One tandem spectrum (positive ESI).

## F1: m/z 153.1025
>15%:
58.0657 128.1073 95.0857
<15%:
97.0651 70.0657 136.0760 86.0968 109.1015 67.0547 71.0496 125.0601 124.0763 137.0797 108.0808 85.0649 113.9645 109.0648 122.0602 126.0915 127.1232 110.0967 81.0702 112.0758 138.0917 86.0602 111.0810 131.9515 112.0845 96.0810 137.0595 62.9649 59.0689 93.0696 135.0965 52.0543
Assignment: The ion is C8H13N2O+. It comes off at 2.0 min.
Assigned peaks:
- m/z 58.0657 C3H8N+ (loss of C5H5NO)
- m/z 67.0547 C5H7+ (loss of C3H6N2O)
- m/z 70.0657 C4H8N+ (loss of C4H5NO)
- m/z 71.0496 C4H7O+ (loss of C4H6N2)
- m/z 86.0968 C5H12N+ (loss of C3HNO)
- m/z 95.0857 C7H11+ (loss of CH2N2O)
- m/z 97.0651 C6H9O+ (loss of C2H4N2)
- m/z 124.0763 C7H10NO+ (loss of CH3N)
- m/z 136.0760 C8H10NO+ (loss of NH3)

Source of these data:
Organism or sample type: Homo sapiens
Instrument: Q Exactive
Study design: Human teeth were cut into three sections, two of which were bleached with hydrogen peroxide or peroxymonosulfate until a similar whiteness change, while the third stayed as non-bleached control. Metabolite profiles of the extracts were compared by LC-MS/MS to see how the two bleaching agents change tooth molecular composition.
Material: tooth crown (enamel and dentin)
Treatment: hydrogen peroxide bleaching
Method: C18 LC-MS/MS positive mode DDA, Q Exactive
Project: phase 3 300 human teeth samples
